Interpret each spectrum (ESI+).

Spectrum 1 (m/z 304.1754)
86.0966 1
95.0850 1
97.0265 2
119.0844 1
137.0945 2
138.0980 2
138.1199 1
144.0827 1
154.1205 4
166.1228 10 C10H16NO+ (C4H10O5 lost)
172.1299 1
176.1071 1
196.1315 4
208.1317 1
214.1481 1
250.1430 13 C14H20NO3+ (3 H2O lost)
266.1075 1
268.1532 7 C14H22NO4+ (2 H2O lost)
286.1652 65 C14H24NO5+ (H2O lost)
287.1667 12
288.1614 1
304.1763 100 C14H26NO6+ (precursor)
Call: C14H26NO6+; most likely C14H25NO6 as [M+H]+. No structure assigned. (p = 0.97). It comes off at 1.3 min.
Chance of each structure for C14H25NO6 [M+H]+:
- 0.14 O=C(O)CC1(CNCC2(O)OCC(O)C2O)CCCCC1 (in silico)
- 0.03 CC(C)CC1CC(=O)N(CC2(O)OCC(O)C(O)C2O)C1
- 0.83 other

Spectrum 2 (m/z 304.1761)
95.0820 1
97.0286 2 C5H5O2+
98.0312 1
137.0968 1
138.1279 3 C9H16N+ (C5H10O6 lost)
144.0670 1
154.1211 8
155.1284 1
156.1190 1
166.1223 12 C10H16NO+ (C4H10O5 lost)
180.1405 1
180.9908 1
196.1318 6 C11H18NO2+ (C3H8O4 lost)
232.1304 2
250.1445 11 C14H20NO3+ (3 H2O lost)
251.1483 2
268.1528 11 C14H22NO4+ (2 H2O lost)
269.1570 2
286.1644 58 C14H24NO5+ (H2O lost)
287.1714 13
288.1682 1
304.1760 100 C14H26NO6+ (precursor)
Call: C14H26NO6+; most likely C14H25NO6 as [M+H]+. No structure assigned. (p = 0.98). It comes off at 1.3 min.
Chance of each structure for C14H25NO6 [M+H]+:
- 0.14 O=C(O)CC1(CNCC2(O)OCC(O)C2O)CCCCC1 (in silico)
- 0.03 CC(C)CC1CC(=O)N(CC2(O)OCC(O)C(O)C2O)C1
- 0.83 other

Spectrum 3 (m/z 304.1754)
91.0561 2
95.0857 5 C7H11+
97.0302 2
119.0852 4 C9H11+ (C5H15NO6 lost)
138.1258 4
146.0812 4 C6H12NO3+ (C8H14O3 lost)
154.1221 13 C9H16NO+ (C5H10O5 lost)
166.1214 14 C10H16NO+ (C4H10O5 lost)
167.1261 2
172.1308 3
178.1253 3
180.1384 2
196.1334 7 C11H18NO2+ (C3H8O4 lost)
197.1333 2
204.1424 2
208.1311 3
250.1436 15 C14H20NO3+ (3 H2O lost)
251.1509 4
268.1502 10
286.1639 80 C14H24NO5+ (H2O lost)
287.1677 13
304.1749 100 C14H26NO6+ (precursor)
Call: C14H26NO6+; most likely C14H25NO6 as [M+H]+. No structure assigned. (p = 0.96). It comes off at 1.3 min.
Chance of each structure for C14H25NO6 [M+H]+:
- 0.14 O=C(O)CC1(CNCC2(O)OCC(O)C2O)CCCCC1 (in silico)
- 0.03 CC(C)CC1CC(=O)N(CC2(O)OCC(O)C(O)C2O)C1
- 0.83 other

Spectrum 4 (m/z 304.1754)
95.0867 2
97.0278 9 C5H5O2+
113.0964 2
137.0961 4 C9H13O+ (C5H13NO5 lost)
138.1329 5
148.1107 2
152.1055 2
154.1232 13 C9H16NO+ (C5H10O5 lost)
155.1231 3
164.1048 5
166.1219 15 C10H16NO+ (C4H10O5 lost)
178.1210 2
182.1173 2
196.1304 7
203.9635 2
214.1438 5 C11H20NO3+ (C3H6O3 lost)
250.1444 28 C14H20NO3+ (3 H2O lost)
251.1528 6
268.1531 8 C14H22NO4+ (2 H2O lost)
286.1648 77 C14H24NO5+ (H2O lost)
287.1658 18
304.1756 100 C14H26NO6+ (precursor)
Call: C14H26NO6+; most likely C14H25NO6 as [M+H]+. No structure assigned. (p = 0.97). It comes off at 1.3 min.
Chance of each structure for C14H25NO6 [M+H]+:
- 0.14 O=C(O)CC1(CNCC2(O)OCC(O)C2O)CCCCC1 (in silico)
- 0.03 CC(C)CC1CC(=O)N(CC2(O)OCC(O)C(O)C2O)C1
- 0.83 other

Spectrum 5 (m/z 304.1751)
81.0348 3
91.0559 3
147.0021 3
152.1070 2
154.1319 3
155.0487 2
155.1175 3
163.0355 2
166.1216 13 C10H16NO+ (C4H10O5 lost)
167.1272 3
178.1227 2
195.1225 3
196.1380 7
208.0968 2
208.1307 5
232.1346 3
250.1423 16 C14H20NO3+ (3 H2O lost)
262.9672 2
268.1536 12 C14H22NO4+ (2 H2O lost)
286.1639 84 C14H24NO5+ (H2O lost)
287.1677 10
304.1767 100 C14H26NO6+ (precursor)
Call: C14H26NO6+; most likely C14H25NO6 as [M+H]+. No structure assigned. (p = 0.93). It comes off at 1.4 min.
Chance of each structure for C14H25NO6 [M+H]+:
- 0.14 O=C(O)CC1(CNCC2(O)OCC(O)C2O)CCCCC1 (in silico)
- 0.03 CC(C)CC1CC(=O)N(CC2(O)OCC(O)C(O)C2O)C1
- 0.83 other

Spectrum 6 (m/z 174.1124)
86.0968 67 C5H12N+ (C3H4O3 lost)
87.0973 3
128.1062 100 C7H14NO+ (CH2O2 lost)
129.1108 7
132.0792 5
132.1016 29 C6H14NO2+ (C2H2O lost)
133.1062 3
133.9744 2
139.0398 2
143.0769 2
151.0153 1
155.1240 1
155.9713 2
156.0411 1
156.1022 10 C8H14NO2+ (H2O lost)
156.9774 1
174.1150 9
Call: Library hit: N-acetyl-l-leucine; C8H15NO3; [M+H]+; CC(=O)NC(CC(C)C)C(=O)O. Alternative with the same formula: N-Acetyl-D-allo-isoleucine (CCC(C)C(NC(C)=O)C(=O)O). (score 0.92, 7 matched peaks). It comes off at 2.3 min.

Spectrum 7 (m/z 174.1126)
86.0967 90 C5H12N+ (C3H4O3 lost)
87.1043 2
88.0270 2
97.0282 2
119.0223 2
128.1064 100 C7H14NO+ (CH2O2 lost)
129.1102 4
129.9037 1
131.9282 1
132.0451 2
132.1014 40 C6H14NO2+ (C2H2O lost)
132.9715 1
149.0122 3
151.1180 2
152.0580 2
154.1233 2
156.1033 7
174.1159 10
Call: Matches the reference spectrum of N-acetyl-l-leucine. Formula C8H15NO3, ion [M+H]+, structure CC(=O)NC(CC(C)C)C(=O)O. Alternative with the same formula: N-Acetyl-D-allo-isoleucine (CCC(C)C(NC(C)=O)C(=O)O). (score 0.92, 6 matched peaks). It comes off at 2.3 min.

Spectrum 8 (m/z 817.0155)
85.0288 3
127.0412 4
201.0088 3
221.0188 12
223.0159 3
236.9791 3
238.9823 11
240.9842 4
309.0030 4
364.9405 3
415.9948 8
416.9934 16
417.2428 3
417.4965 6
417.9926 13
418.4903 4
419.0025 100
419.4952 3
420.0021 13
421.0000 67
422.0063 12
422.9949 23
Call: Not annotated. It comes off at 2.3 min.

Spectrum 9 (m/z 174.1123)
86.0965 100 C5H12N+ (C3H4O3 lost)
87.0993 9
99.0006 2
104.0285 3
120.0899 2
128.1075 65 C7H14NO+ (CH2O2 lost)
129.1098 7
132.1009 48 C6H14NO2+ (C2H2O lost)
133.1035 6
134.1057 2
155.1231 1
156.1007 7 C8H14NO2+ (H2O lost)
174.1138 13 C8H16NO3+ (precursor)
Call: Level 2: N-acetyl-l-leucine | C8H15NO3 | [M+H]+ | CC(=O)NC(CC(C)C)C(=O)O A positional isomer or stereoisomer could give the same spectrum. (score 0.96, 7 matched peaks). It comes off at 2.3 min.

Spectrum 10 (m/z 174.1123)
86.0966 100 C5H12N+ (C3H4O3 lost)
87.0790 1
87.1017 3
127.0490 1
127.9747 1
128.1071 85 C7H14NO+ (CH2O2 lost)
129.1115 5
132.1012 81 C6H14NO2+ (C2H2O lost)
133.1053 5
150.1156 1
156.0628 2
156.1009 11 C8H14NO2+ (H2O lost)
157.1069 2
174.1116 5 C8H16NO3+ (precursor)
Call: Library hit: N-acetyl-l-leucine; C8H15NO3; [M+H]+; C(C(C)C)C(NC(C)=O)C(=O)O. Regioisomers cannot be ruled out by MS2. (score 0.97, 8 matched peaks). It comes off at 2.3 min.

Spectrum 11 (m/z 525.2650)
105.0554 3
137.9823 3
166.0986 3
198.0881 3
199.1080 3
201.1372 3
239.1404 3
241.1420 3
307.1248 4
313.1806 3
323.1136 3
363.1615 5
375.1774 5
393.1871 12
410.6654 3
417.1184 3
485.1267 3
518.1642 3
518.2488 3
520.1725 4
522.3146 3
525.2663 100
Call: Unassigned. It comes off at 2.4 min.

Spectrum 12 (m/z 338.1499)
110.0595 1 C6H8NO+
118.0615 1
127.0440 1
145.0767 2 C9H9N2+ (C10H11NO3 lost)
192.1402 1
205.0833 1
213.0849 1
219.0903 8 C15H11N2+ (C4H9NO3 lost)
220.0983 6 C15H12N2+•
221.1059 8 C15H13N2+ (C4H7NO3 lost)
222.1078 1
247.0837 1
248.0987 1
249.1028 1 C16H13N2O+ (C3H7NO2 lost)
264.0880 1
265.0963 39 C16H13N2O2+ from *Cc1c(-c2ccc(C(=O)O)cc2)nc2ccc(C)cn12
265.8491 1
266.1042 24 C16H14N2O2+•
267.1070 4
293.0920 12 C17H13N2O3+ (C2H7N lost)
294.0985 1
338.1501 100 C19H20N3O3+ (precursor)
Call: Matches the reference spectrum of Zolpidem carboxylic acid. Formula C19H19N3O3, ion [M+H]+, structure Cc1ccc2nc(-c3ccc(C(=O)O)cc3)c(CC(=O)N(C)C)n2c1. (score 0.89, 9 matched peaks). It comes off at 2.4 min.

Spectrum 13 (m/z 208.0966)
103.0533 2 C8H7+ (C3H7NO3 lost)
120.0807 100 C8H10N+ phenylalanine immonium
121.0837 8
131.0477 2
149.0572 2
162.0910 29 C10H12NO+ (CH2O2 lost)
163.0947 1
166.0861 70 C9H12NO2+ (C2H2O lost)
167.0916 6
190.0836 3
208.0959 6 C11H14NO3+ (precursor)
Call: [M+H]+ of N-acetylphenylalanine (C11H13NO3); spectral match. CC(=O)NC(Cc1ccccc1)C(=O)O. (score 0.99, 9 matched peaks). It comes off at 2.5 min.

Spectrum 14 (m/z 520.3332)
87.0444 6 C4H7O2+
89.0592 78 C4H9O2+
90.0652 4
107.0717 6
131.0672 8
133.0856 100 C6H13O3+
134.0922 7
175.0988 5
177.1117 53 C8H17O4+
195.1252 5
215.1457 4
219.1247 4
221.1377 11 C10H21O5+
265.1621 6
371.2189 4
415.2613 5
459.2849 8
460.2885 4
503.3065 67 C22H47O12+ (NH3 lost)
504.3112 9
505.3168 4
520.3314 14 C22H50NO12+ (precursor)
Call: Level 3: C22H46O12 | [M+NH4]+ | undecaethylene glycol or isomer | OCCOCCOCCOCCOCCOCCOCCOCCOCCOCCOCCO. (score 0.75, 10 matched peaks). It comes off at 2.5 min.

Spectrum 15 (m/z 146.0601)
91.0528 25
100.0787 5
102.0463 6
117.0571 10 C8H7N+•
118.0650 90 C8H8N+ (CO lost)
119.0652 8
146.0595 100 C9H8NO+ (precursor)
Call: Ion formula C9H8NO+; adduct and structure open. (p = 1.00). It comes off at 2.6 min.

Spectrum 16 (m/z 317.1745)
143.0842 29
155.0856 21 C12H11+ (C7H14O4 lost)
156.0923 16 C12H12+•
157.0981 18
165.0684 16
169.1002 100 C13H13+ (C6H12O4 lost)
171.1154 74
173.0952 21 C12H13O+ (C7H12O3 lost)
185.1321 48 C14H17+ (C5H8O4 lost)
195.1164 46 C15H15+ (C4H10O4 lost)
197.1315 46 C15H17+ (C4H8O4 lost)
211.1471 41 C16H19+ (C3H6O4 lost)
213.1261 37 C15H17O+ (C4H8O3 lost)
221.1317 42 C17H17+ (C2H8O4 lost)
229.1568 16
239.1428 55 C17H19O+ (C2H6O3 lost)
257.1524 43 C17H21O2+ (C2H4O2 lost)
263.1444 33
281.1541 50 C19H21O2+ (2 H2O lost)
282.1590 18
299.1640 53 C19H23O3+ (H2O lost)
317.1732 18 C19H25O4+ (precursor)
Call: Ion formula C19H25O4+; adduct and structure open. (p = 1.00). It comes off at 2.7 min.

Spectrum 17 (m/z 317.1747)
143.0849 31 C11H11+ (C8H14O4 lost)
154.0769 17 C12H10+•
169.1012 100 C13H13+ (C6H12O4 lost)
171.1162 63 C13H15+ (C6H10O4 lost)
173.0956 30 C12H13O+ (C7H12O3 lost)
185.1325 26 C14H17+ (C5H8O4 lost)
195.1172 64 C15H15+ (C4H10O4 lost)
197.1307 45
211.1479 44 C16H19+ (C3H6O4 lost)
213.1273 37 C15H17O+ (C4H8O3 lost)
215.1438 19 C15H19O+ (C4H6O3 lost)
221.1324 49 C17H17+ (C2H8O4 lost)
229.1596 32 C16H21O+ (C3H4O3 lost)
239.1427 58 C17H19O+ (C2H6O3 lost)
240.1470 17
257.1529 42 C17H21O2+ (C2H4O2 lost)
258.1551 24
263.1400 31
281.1531 63 C19H21O2+ (2 H2O lost)
299.1631 77 C19H23O3+ (H2O lost)
300.1676 18
317.1724 33 C19H25O4+ (precursor)
Call: Ion formula C19H25O4+; adduct and structure open. (p = 1.00). It comes off at 2.7 min.

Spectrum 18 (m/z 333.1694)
141.0677 29
169.1021 54
183.1168 53 C14H15+ (C5H10O5 lost)
195.1176 39
197.0933 52
209.0938 29
209.1323 38 C16H17+ (C3H8O5 lost)
211.1109 59 C15H15O+ (C4H10O4 lost)
219.1152 53 C17H15+ (C2H10O5 lost)
227.1431 74 C16H19O+ (C3H6O4 lost)
237.1259 88 C17H17O+ (C2H8O4 lost)
238.1289 43
239.1089 38
255.1371 71 C17H19O2+ (C2H6O3 lost)
257.1166 85 C16H17O3+ (C3H8O2 lost)
269.1572 33
275.1248 56
279.1365 67 C19H19O2+ (3 H2O lost)
297.1475 100 C19H21O3+ (2 H2O lost)
298.1485 50
315.1580 58 C19H23O4+ (H2O lost)
333.1686 88 C19H25O5+ (precursor)
Call: Ion formula C19H25O5+; adduct and structure open. (p = 0.94). It comes off at 2.7 min.

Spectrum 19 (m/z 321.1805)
83.0854 10 C6H11+
108.0798 22 C7H10N+
126.0912 23 C7H12NO+ (C10H13NO3 lost)
136.0742 16
150.0910 35 C9H12NO+ (C8H13NO3 lost)
168.1016 100 C9H14NO2+ (C8H11NO2 lost)
169.1033 11
178.0857 63 C10H12NO2+ (C7H13NO2 lost)
179.0889 6
194.0811 3
196.0973 58 C10H14NO3+ (C7H11NO lost)
197.0997 6
233.1656 5 C14H21N2O+ (C3H4O3 lost)
261.1617 7
275.1757 37 C16H23N2O2+ (CH2O2 lost)
276.1805 6
285.1615 4
293.1865 33 C16H25N2O3+ (CO lost)
294.1894 8
303.1696 73 C17H23N2O3+ (H2O lost)
304.1723 11
321.1802 46 C17H25N2O4+ (precursor)
Call: C17H25N2O4+; most likely C17H24N2O4 as [M+H]+. No structure assigned. (p = 0.91). It comes off at 2.8 min.

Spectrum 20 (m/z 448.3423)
93.0689 3
100.0713 7
110.0725 3
128.0699 11 C6H10NO2+
143.0851 4 C11H11+
145.1013 4 C11H13+
159.1163 3
161.1302 9
173.1329 4
204.0745 3
222.1089 4
223.1093 3
225.1091 6
231.0450 3
231.1803 3
300.1502 3
428.3127 43
429.3186 14
430.3308 100 C27H44NO3+ (H2O lost)
431.3376 32 C27H45NO3+•
432.3386 4
446.3184 4
Call: Ion formula C27H46NO4+; adduct and structure open. (p = 1.00). It comes off at 2.9 min.

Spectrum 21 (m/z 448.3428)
107.0884 8
110.0716 8
117.0692 6 C9H9+
128.0702 22 C6H10NO2+
152.0814 4
159.0766 4
159.1107 5
161.1333 8
168.0907 4
170.1105 6
175.1516 4
184.1169 7
185.0962 5 C13H13O+
211.1138 6
229.1611 5
255.1092 4
255.2135 5
428.3185 12
429.3110 9
430.3296 100 C27H44NO3+ (H2O lost)
431.3345 8
431.3742 5
Call: Ion formula C27H46NO4+; adduct and structure open. (p = 0.94). It comes off at 2.9 min.

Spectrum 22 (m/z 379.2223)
86.0963 73 C5H12N+
98.0608 9
99.0465 11
126.0899 9
134.0810 100 C5H12NO3+
135.0859 9
188.1436 8 C13H18N+ (C7H13NO5 lost)
218.1538 72 C14H20NO+ (C6H11NO4 lost)
219.1579 20
229.1502 7
246.1465 28
247.1658 12 C11H23N2O4+ (C9H8O lost)
249.0749 5 C13H13O5+ (C7H18N2 lost)
269.1550 5
341.2471 5
341.2742 7
343.1958 9
359.2545 6
361.2117 77 C20H29N2O4+ (H2O lost)
362.2071 9
363.2140 5
377.1406 6
Call: C20H31N2O5+; most likely C20H30N2O5 as [M+H]+. No structure assigned. Likely class: Carboxylic acids and derivatives. (p = 0.92). It comes off at 2.9 min.

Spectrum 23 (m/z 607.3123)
120.0810 5 C8H10N+
124.0757 6 C7H10NO+
150.0554 4
180.1020 28 C10H14NO2+
185.1092 2
241.1330 3
243.1536 3
257.1294 4 C15H17N2O2+
287.1376 4
289.1509 7 C11H21N4O5+
301.0624 3
301.1557 9 C17H21N2O3+
302.1638 6 C20H20N3+
303.1678 15
304.1762 8 C14H26NO6+
315.1330 13 C17H19N2O4+
317.1492 100 C17H21N2O4+
318.1512 12
445.1566 3
451.1937 2
482.2220 9
607.3099 3 C33H43N4O7+ (precursor)
Call: C33H43N4O7+; most likely C33H42N4O7 as [M+H]+. No structure assigned. (p = 0.95). It comes off at 3.0 min.
Chance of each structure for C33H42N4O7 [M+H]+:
- 0.08 C=CC1=C(C)C(Cc2[nH]c(Cc3[nH]c(C=C4NC(=O)C(C)C4CC)c(C)c3CCC(=O)O)c(CC(O)C(=O)O)c2C)NC1=O
- 0.04 C=CC1=C(C)C(Cc2[nH]c(Cc3[nH]c(C=C4NC(=O)C(C)C4CCO)c(C)c3CCC(=O)O)c(CCC(=O)O)c2C)NC1=O
- 0.04 C=CC1=C(C)C(Cc2[nH]c(Cc3[nH]c(C=C4NC(=O)C(C)C4C(C)O)c(C)c3CCC(=O)O)c(CCC(=O)O)c2C)NC1=O
- 0.03 CC=C1C(=O)NC(Cc2[nH]c(Cc3[nH]c(C=C4NC(=O)C(C)C4CC)c(C)c3CCC(=O)O)c(CCC(=O)O)c2C)C1=CO
- 0.81 other

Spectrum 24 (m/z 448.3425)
120.0823 6
124.0785 6
128.0709 20 C6H10NO2+
129.0728 6
133.1017 6 C10H13+
147.1170 9 C11H15+
156.0921 7
159.1146 9
161.1321 12 C12H17+
180.1053 7
195.0641 5 C10H11O4+
219.1479 5
253.1975 6
255.2118 8
273.2230 11
383.1836 5
428.3163 96
429.3248 27 C27H43NO3+•
430.3304 100 C27H44NO3+ (H2O lost)
431.3321 19
446.3288 6
448.3404 6 C27H46NO4+ (precursor)
Call: Ion formula C27H46NO4+; adduct and structure open. (p = 1.00). It comes off at 3.0 min.

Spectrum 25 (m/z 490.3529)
95.0516 12
109.0673 6
120.0827 6
121.0641 11 C8H9O+
122.0993 7
145.1046 10
147.0765 7
149.0989 6
161.1315 41 C12H17+
162.1365 6
164.1096 7
185.1269 6
255.2094 21 C19H27+
273.2231 29
383.2975 6
394.3102 6 C27H40NO+ (C2H8O4 lost)
412.3204 31 C27H42NO2+ (C2H6O3 lost)
430.3321 80 C27H44NO3+ (C2H4O2 lost)
431.3360 28
471.2369 7
488.2698 7
490.3535 100 C29H48NO5+ (precursor)
Call: Ion formula C29H48NO5+; adduct and structure open. (p = 0.96). It comes off at 3.1 min.
Chance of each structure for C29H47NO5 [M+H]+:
- 0.11 CC(=O)OC1CC2C3CCC4C(=O)C(O)CCC4(C)C3CCC2(C)C1C(C)C1NCC(C)CC1O
- 0.04 CC(=O)OC1CC(CO)CNC12OC1CC3C4CCC5CC(O)CCC5(C)C4CCC3(C)C1C2C (in silico)
- 0.85 other

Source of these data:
Organism or sample type: Homo sapiens
Mass spectrometer: maXis
Study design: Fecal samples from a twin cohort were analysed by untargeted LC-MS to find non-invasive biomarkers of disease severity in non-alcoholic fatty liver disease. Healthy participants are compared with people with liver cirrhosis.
Run details: clinical group: healthy; material: feces; method: reverse phase C18, ESI positive, maXis II; extract: methanol-water (1:1)
Dataset: twin study
